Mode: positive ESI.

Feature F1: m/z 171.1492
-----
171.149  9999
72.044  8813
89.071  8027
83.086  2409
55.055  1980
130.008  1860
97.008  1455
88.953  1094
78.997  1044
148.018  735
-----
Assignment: Likely formula C9H18N2O ([M+H]+, ion C9H19N2O+). Confidence 0.91. Observed at 6.5 min.
Chance of each structure for C9H18N2O [M+H]+: 3-Cyclohexyl-1,1-dimethylurea, CN(C)C(=O)NC1CCCCC1 (25%); something else (75%)
Annotated peaks: m/z 171.149 precursor; m/z 89.071 C3H9N2O+ (loss of C6H10); m/z 83.086 C6H11+ (loss of C3H8N2O); m/z 72.044 C3H6NO+ (loss of C6H13N); m/z 55.055 C4H7+

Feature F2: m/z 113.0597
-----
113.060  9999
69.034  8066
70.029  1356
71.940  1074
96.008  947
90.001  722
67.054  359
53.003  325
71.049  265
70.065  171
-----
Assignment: Ion formula C6H9O2+; adduct and structure open. Confidence 1.00. Observed at 6.6 min.
Chance of each structure for C6H10O3 [M+H-H2O]+: (Hydroxyethyl)methacrylate, C=C(C)C(=O)OCCO (33%); something else (67%)
Annotated peaks: m/z 113.060 precursor; m/z 69.034 C4H5O+ (loss of C2H4O); m/z 67.054 C5H7+ (loss of CH2O2); m/z 53.003 C3HO+ (loss of C3H8O)

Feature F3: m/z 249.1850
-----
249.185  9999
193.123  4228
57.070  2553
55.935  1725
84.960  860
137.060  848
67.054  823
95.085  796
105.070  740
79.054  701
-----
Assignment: Ion formula C16H25O2+; adduct and structure open. Confidence 0.99. Observed at 6.6 min.
Annotated peaks: m/z 249.185 precursor; m/z 193.123 C12H17O2+ (loss of C4H8); m/z 137.060 C8H9O2+; m/z 105.070 C8H9+; m/z 95.085 C7H11+; m/z 79.054 C6H7+; m/z 67.054 C5H7+; m/z 57.070 C4H9+

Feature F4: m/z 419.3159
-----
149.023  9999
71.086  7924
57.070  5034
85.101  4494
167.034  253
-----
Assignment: C26H43O4+ fits the precursor and fragments; [M+H]+ of C26H42O4. Structure not assigned. Observed at 6.6 min.
Annotated peaks: m/z 149.023 C8H5O3+; m/z 85.101 C6H13+; m/z 71.086 C5H11+; m/z 57.070 C4H9+

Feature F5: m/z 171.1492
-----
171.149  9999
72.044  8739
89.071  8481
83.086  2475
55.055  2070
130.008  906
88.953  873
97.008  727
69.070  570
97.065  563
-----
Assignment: Likely formula C9H18N2O ([M+H]+, ion C9H19N2O+). Confidence 0.91. Observed at 6.6 min.
Chance of each structure for C9H18N2O [M+H]+: 3-Cyclohexyl-1,1-dimethylurea, CN(C)C(=O)NC1CCCCC1 (25%); something else (75%)
Annotated peaks: m/z 171.149 precursor; m/z 97.065 C6H9O+ (loss of C3H10N2); m/z 89.071 C3H9N2O+ (loss of C6H10); m/z 83.086 C6H11+ (loss of C3H8N2O); m/z 72.044 C3H6NO+ (loss of C6H13N); m/z 69.070 C5H9+; m/z 55.055 C4H7+

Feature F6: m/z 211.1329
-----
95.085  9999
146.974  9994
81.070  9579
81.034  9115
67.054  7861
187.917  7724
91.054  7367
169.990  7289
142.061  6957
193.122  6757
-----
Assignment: Ion formula C12H19O3+; adduct and structure open. Confidence 1.00. Observed at 6.6 min.
Annotated peaks: m/z 193.122 C12H17O2+ (loss of H2O); m/z 95.085 C7H11+; m/z 91.054 C7H7+; m/z 81.070 C6H9+; m/z 81.034 C5H5O+; m/z 67.054 C5H7+

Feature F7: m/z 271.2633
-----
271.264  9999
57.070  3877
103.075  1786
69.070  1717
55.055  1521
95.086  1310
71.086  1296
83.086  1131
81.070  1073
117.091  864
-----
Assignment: Likely formula C17H34O2 ([M+H]+, ion C17H35O2+). Class: Fatty Acyls. Confidence 0.98. Observed at 6.7 min.
Chance of each structure for C17H34O2 [M+H]+: Methyl hexadecanoate, CCCCCCCCCCCCCCCC(=O)OC (21%); something else (79%)
Annotated peaks: m/z 271.264 precursor; m/z 117.091 C6H13O2+; m/z 103.075 C5H11O2+; m/z 95.086 C7H11+; m/z 83.086 C6H11+; m/z 81.070 C6H9+; m/z 71.086 C5H11+; m/z 69.070 C5H9+; m/z 57.070 C4H9+; m/z 55.055 C4H7+

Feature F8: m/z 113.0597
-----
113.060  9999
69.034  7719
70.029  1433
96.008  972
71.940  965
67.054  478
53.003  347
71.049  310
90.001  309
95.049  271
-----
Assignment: Ion formula C6H9O2+; adduct and structure open. Confidence 1.00. Observed at 6.8 min.
Chance of each structure for C6H10O3 [M+H-H2O]+: (Hydroxyethyl)methacrylate, C=C(C)C(=O)OCCO (33%); something else (67%)
Annotated peaks: m/z 113.060 precursor; m/z 71.049 C4H7O+ (loss of C2H2O); m/z 69.034 C4H5O+ (loss of C2H4O); m/z 67.054 C5H7+ (loss of CH2O2); m/z 53.003 C3HO+ (loss of C3H8O)

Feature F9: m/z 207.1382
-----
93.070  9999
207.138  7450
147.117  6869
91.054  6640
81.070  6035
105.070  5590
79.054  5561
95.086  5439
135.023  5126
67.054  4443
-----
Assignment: Ion formula C13H19O2+; adduct and structure open. Confidence 1.00. Observed at 6.8 min.
Annotated peaks: m/z 207.138 precursor; m/z 147.117 C11H15+ (loss of C2H4O2); m/z 105.070 C8H9+; m/z 95.086 C7H11+; m/z 93.070 C7H9+; m/z 91.054 C7H7+; m/z 81.070 C6H9+; m/z 79.054 C6H7+; m/z 67.054 C5H7+

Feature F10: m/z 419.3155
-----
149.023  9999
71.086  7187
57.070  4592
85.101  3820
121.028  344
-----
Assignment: Level 2: Diisononyl phthalate | C26H42O4 | [M+H]+ | CC(C)CCCCCCOC(=O)c1ccccc1C(=O)OCCCCCCC(C)C Regioisomers cannot be ruled out by MS2. (Benzene and substituted derivatives). Observed at 6.8 min.
Annotated peaks: m/z 149.023 C8H5O3+; m/z 121.028 C7H5O2+; m/z 85.101 C6H13+; m/z 71.086 C5H11+; m/z 57.070 C4H9+

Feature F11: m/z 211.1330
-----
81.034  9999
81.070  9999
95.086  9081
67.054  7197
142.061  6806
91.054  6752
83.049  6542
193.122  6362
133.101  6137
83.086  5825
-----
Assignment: Ion formula C12H19O3+; adduct and structure open. Confidence 1.00. Observed at 6.8 min.
Annotated peaks: m/z 193.122 C12H17O2+ (loss of H2O); m/z 133.101 C10H13+ (loss of C2H6O3); m/z 95.086 C7H11+; m/z 91.054 C7H7+; m/z 83.086 C6H11+; m/z 83.049 C5H7O+; m/z 81.070 C6H9+; m/z 81.034 C5H5O+; m/z 67.054 C5H7+

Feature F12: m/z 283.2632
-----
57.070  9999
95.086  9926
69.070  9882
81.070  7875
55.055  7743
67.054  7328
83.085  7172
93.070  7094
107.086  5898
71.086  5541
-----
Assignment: [M+H]+ of C18H34O2. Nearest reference: FA 18:1; the fit is partial. Belongs to fatty acid. Observed at 6.8 min.
Annotated peaks: m/z 107.086 C8H11+; m/z 95.086 C7H11+; m/z 93.070 C7H9+; m/z 83.085 C6H11+; m/z 81.070 C6H9+; m/z 71.086 C5H11+; m/z 69.070 C5H9+; m/z 67.054 C5H7+; m/z 57.070 C4H9+; m/z 55.055 C4H7+

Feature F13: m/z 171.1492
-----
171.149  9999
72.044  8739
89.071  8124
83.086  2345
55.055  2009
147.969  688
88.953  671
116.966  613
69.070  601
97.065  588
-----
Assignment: Likely formula C9H18N2O ([M+H]+, ion C9H19N2O+). Confidence 0.91. Observed at 6.8 min.
Chance of each structure for C9H18N2O [M+H]+: 3-Cyclohexyl-1,1-dimethylurea, CN(C)C(=O)NC1CCCCC1 (24%); something else (76%)
Annotated peaks: m/z 171.149 precursor; m/z 97.065 C6H9O+ (loss of C3H10N2); m/z 89.071 C3H9N2O+ (loss of C6H10); m/z 83.086 C6H11+ (loss of C3H8N2O); m/z 72.044 C3H6NO+ (loss of C6H13N); m/z 69.070 C5H9+; m/z 55.055 C4H7+

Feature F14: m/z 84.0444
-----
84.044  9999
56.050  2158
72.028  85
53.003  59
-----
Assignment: Likely formula C4H5NO ([M+H]+, ion C4H6NO+). Confidence 0.91. Observed at 6.8 min.
Chance of each structure for C4H5NO [M+H]+: 3-methylideneazetidin-2-one, C=C1CNC1=O (7%); 3-ethenylaziridin-2-one, C=CC1NC1=O (4%); allyl isocyanate, C=CCN=C=O (4%); something else (85%)
Annotated peaks: m/z 84.044 precursor; m/z 56.050 C3H6N+ (loss of CO)

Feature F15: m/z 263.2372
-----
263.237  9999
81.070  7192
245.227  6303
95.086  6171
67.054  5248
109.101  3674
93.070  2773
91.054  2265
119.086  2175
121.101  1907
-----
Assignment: Ion formula C18H31O+; adduct and structure open. Class: Fatty Acyls. Confidence 1.00. Observed at 6.9 min.
Annotated peaks: m/z 263.237 precursor; m/z 245.227 C18H29+ (loss of H2O); m/z 121.101 C9H13+; m/z 119.086 C9H11+; m/z 109.101 C8H13+; m/z 95.086 C7H11+; m/z 93.070 C7H9+; m/z 91.054 C7H7+; m/z 81.070 C6H9+; m/z 67.054 C5H7+

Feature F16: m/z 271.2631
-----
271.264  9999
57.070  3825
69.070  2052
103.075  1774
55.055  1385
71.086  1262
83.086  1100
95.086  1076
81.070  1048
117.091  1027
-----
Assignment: Likely formula C17H34O2 ([M+H]+, ion C17H35O2+). Class: Fatty Acyls. Confidence 0.98. Observed at 6.9 min.
Chance of each structure for C17H34O2 [M+H]+: Methyl hexadecanoate, CCCCCCCCCCCCCCCC(=O)OC (21%); something else (79%)
Annotated peaks: m/z 271.264 precursor; m/z 117.091 C6H13O2+; m/z 103.075 C5H11O2+; m/z 95.086 C7H11+; m/z 83.086 C6H11+; m/z 81.070 C6H9+; m/z 71.086 C5H11+; m/z 69.070 C5H9+; m/z 57.070 C4H9+; m/z 55.055 C4H7+

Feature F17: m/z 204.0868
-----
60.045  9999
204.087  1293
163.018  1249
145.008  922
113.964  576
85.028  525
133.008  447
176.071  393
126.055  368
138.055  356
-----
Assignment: Ion formula C8H14NO5+; adduct and structure open. Confidence 0.94. Observed at 6.9 min.
Chance of each structure: N-Acetyl-glucopyranosylamine, CC(=O)NC1OC(CO)C(O)C(O)C1O as [M+H-H2O]+ (12%); N-acetylglucosamine, CC(=O)NC1C(O)OC(CO)C(O)C1O as [M+H-H2O]+ (6%); CC(=O)NC1C(O)C2COC(O2)C1O as [M+H]+ (6%); something else (76%)
Annotated peaks: m/z 204.087 precursor; m/z 85.028 C4H5O2+; m/z 60.045 C2H6NO+

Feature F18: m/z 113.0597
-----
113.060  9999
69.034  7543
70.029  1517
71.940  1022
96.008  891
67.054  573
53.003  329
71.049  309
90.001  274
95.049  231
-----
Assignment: Ion formula C6H9O2+; adduct and structure open. Confidence 1.00. Observed at 6.9 min.
Chance of each structure for C6H10O3 [M+H-H2O]+: (Hydroxyethyl)methacrylate, C=C(C)C(=O)OCCO (33%); something else (67%)
Annotated peaks: m/z 113.060 precursor; m/z 71.049 C4H7O+ (loss of C2H2O); m/z 69.034 C4H5O+ (loss of C2H4O); m/z 67.054 C5H7+ (loss of CH2O2); m/z 53.003 C3HO+ (loss of C3H8O)

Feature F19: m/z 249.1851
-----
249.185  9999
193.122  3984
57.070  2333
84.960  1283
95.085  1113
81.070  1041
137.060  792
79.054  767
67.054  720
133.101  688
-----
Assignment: Likely formula C16H24O2 ([M+H]+, ion C16H25O2+). Confidence 0.91. Observed at 7.0 min.
Annotated peaks: m/z 249.185 precursor; m/z 193.122 C12H17O2+ (loss of C4H8); m/z 137.060 C8H9O2+; m/z 133.101 C10H13+; m/z 95.085 C7H11+; m/z 81.070 C6H9+; m/z 79.054 C6H7+; m/z 67.054 C5H7+; m/z 57.070 C4H9+

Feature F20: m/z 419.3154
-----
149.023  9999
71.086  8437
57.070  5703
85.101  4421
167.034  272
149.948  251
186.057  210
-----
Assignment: Best formula C26H42O4 as [M+H]+; not identified further. Observed at 7.0 min.
Annotated peaks: m/z 149.023 C8H5O3+; m/z 85.101 C6H13+; m/z 71.086 C5H11+; m/z 57.070 C4H9+

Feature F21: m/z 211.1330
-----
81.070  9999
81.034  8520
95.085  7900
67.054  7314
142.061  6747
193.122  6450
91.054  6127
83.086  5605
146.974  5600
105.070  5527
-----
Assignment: Ion formula C12H19O3+; adduct and structure open. Confidence 1.00. Observed at 7.0 min.
Annotated peaks: m/z 193.122 C12H17O2+ (loss of H2O); m/z 105.070 C8H9+; m/z 95.085 C7H11+; m/z 91.054 C7H7+; m/z 83.086 C6H11+; m/z 81.070 C6H9+; m/z 81.034 C5H5O+; m/z 67.054 C5H7+

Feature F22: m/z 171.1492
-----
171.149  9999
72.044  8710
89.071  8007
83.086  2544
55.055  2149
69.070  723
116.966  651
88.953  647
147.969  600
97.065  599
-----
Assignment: Likely formula C9H18N2O ([M+H]+, ion C9H19N2O+). Confidence 0.91. Observed at 7.0 min.
Chance of each structure for C9H18N2O [M+H]+: 3-Cyclohexyl-1,1-dimethylurea, CN(C)C(=O)NC1CCCCC1 (24%); something else (76%)
Annotated peaks: m/z 171.149 precursor; m/z 97.065 C6H9O+ (loss of C3H10N2); m/z 89.071 C3H9N2O+ (loss of C6H10); m/z 83.086 C6H11+ (loss of C3H8N2O); m/z 72.044 C3H6NO+ (loss of C6H13N); m/z 69.070 C5H9+; m/z 55.055 C4H7+

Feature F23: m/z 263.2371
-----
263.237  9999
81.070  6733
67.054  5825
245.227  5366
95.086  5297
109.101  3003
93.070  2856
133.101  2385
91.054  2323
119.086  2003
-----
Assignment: Ion formula C18H31O+; adduct and structure open. Class: Fatty Acyls. Confidence 1.00. Observed at 7.0 min.
Annotated peaks: m/z 263.237 precursor; m/z 245.227 C18H29+ (loss of H2O); m/z 133.101 C10H13+; m/z 119.086 C9H11+; m/z 109.101 C8H13+; m/z 95.086 C7H11+; m/z 93.070 C7H9+; m/z 91.054 C7H7+; m/z 81.070 C6H9+; m/z 67.054 C5H7+

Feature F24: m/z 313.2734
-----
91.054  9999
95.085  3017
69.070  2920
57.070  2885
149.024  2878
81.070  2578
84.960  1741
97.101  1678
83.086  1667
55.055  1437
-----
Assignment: Ion formula C19H37O3+; adduct and structure open. Confidence 1.00. Observed at 7.1 min.
Annotated peaks: m/z 97.101 C7H13+; m/z 95.085 C7H11+; m/z 91.054 C7H7+; m/z 83.086 C6H11+; m/z 81.070 C6H9+; m/z 69.070 C5H9+; m/z 57.070 C4H9+; m/z 55.055 C4H7+

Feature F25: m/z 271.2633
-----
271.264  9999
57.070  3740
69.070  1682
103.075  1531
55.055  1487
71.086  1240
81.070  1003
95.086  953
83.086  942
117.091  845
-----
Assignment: Likely formula C17H34O2 ([M+H]+, ion C17H35O2+). Class: Fatty Acyls. Confidence 0.98. Observed at 7.1 min.
Chance of each structure for C17H34O2 [M+H]+: Methyl hexadecanoate, CCCCCCCCCCCCCCCC(=O)OC (21%); something else (79%)
Annotated peaks: m/z 271.264 precursor; m/z 117.091 C6H13O2+; m/z 103.075 C5H11O2+; m/z 95.086 C7H11+; m/z 83.086 C6H11+; m/z 81.070 C6H9+; m/z 71.086 C5H11+; m/z 69.070 C5H9+; m/z 57.070 C4H9+; m/z 55.055 C4H7+

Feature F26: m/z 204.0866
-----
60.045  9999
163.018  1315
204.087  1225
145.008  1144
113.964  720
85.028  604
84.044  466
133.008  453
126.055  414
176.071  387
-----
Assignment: Ion formula C8H14NO5+; adduct and structure open. Confidence 0.94. Observed at 7.1 min.
Chance of each structure: N-Acetyl-glucopyranosylamine, CC(=O)NC1OC(CO)C(O)C(O)C1O as [M+H-H2O]+ (12%); N-acetylglucosamine, CC(=O)NC1C(O)OC(CO)C(O)C1O as [M+H-H2O]+ (6%); CC(=O)NC1C(O)C2COC(O2)C1O as [M+H]+ (6%); something else (76%)
Annotated peaks: m/z 204.087 precursor; m/z 126.055 C6H8NO2+ (loss of C2H6O3); m/z 85.028 C4H5O2+; m/z 84.044 C4H6NO+; m/z 60.045 C2H6NO+

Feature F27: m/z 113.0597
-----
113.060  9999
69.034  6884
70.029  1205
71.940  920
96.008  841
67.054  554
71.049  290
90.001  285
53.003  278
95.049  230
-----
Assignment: Ion formula C6H9O2+; adduct and structure open. Confidence 1.00. Observed at 7.1 min.
Chance of each structure for C6H10O3 [M+H-H2O]+: (Hydroxyethyl)methacrylate, C=C(C)C(=O)OCCO (33%); something else (67%)
Annotated peaks: m/z 113.060 precursor; m/z 71.049 C4H7O+ (loss of C2H2O); m/z 69.034 C4H5O+ (loss of C2H4O); m/z 67.054 C5H7+ (loss of CH2O2); m/z 53.003 C3HO+ (loss of C3H8O)

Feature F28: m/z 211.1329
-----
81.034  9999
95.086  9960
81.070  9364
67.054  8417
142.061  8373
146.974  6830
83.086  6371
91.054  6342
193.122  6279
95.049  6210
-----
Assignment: Tentative: Jasmonic acid (C12H18O3, [M+H]+), C1(CC(=O)O)CCC(=O)C1CC=CCC, or a close isomer. Belongs to Lipids and lipid-like molecules / Fatty Acyls. Observed at 7.2 min.
Annotated peaks: m/z 95.086 C7H11+; m/z 95.049 C6H7O+; m/z 91.054 C7H7+; m/z 83.086 C6H11+; m/z 81.070 C6H9+; m/z 81.034 C5H5O+; m/z 67.054 C5H7+

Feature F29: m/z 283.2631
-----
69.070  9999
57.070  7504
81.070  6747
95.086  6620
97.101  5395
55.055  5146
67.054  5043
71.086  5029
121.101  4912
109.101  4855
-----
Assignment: [M+H]+ of FA 18:1, C18H34O2; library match, given at the level the spectrum supports. Class: fatty acid. Observed at 7.2 min.
Annotated peaks: m/z 121.101 C9H13+; m/z 109.101 C8H13+; m/z 97.101 C7H13+; m/z 95.086 C7H11+; m/z 81.070 C6H9+; m/z 71.086 C5H11+; m/z 69.070 C5H9+; m/z 67.054 C5H7+; m/z 57.070 C4H9+; m/z 55.055 C4H7+

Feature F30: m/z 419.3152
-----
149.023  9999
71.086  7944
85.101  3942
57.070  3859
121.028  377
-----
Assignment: Level 4: C26H43O4+. Observed at 7.2 min.
Annotated peaks: m/z 149.023 C8H5O3+; m/z 85.101 C6H13+; m/z 71.086 C5H11+; m/z 57.070 C4H9+

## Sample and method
Organism: Mus musculus
MS platform: Q Exactive
Study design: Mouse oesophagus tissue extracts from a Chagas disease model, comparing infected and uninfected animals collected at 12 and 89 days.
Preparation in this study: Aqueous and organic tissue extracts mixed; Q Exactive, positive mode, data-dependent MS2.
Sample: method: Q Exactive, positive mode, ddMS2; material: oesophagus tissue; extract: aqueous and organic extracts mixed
Project: Mice GIMap Oesophagus Positive
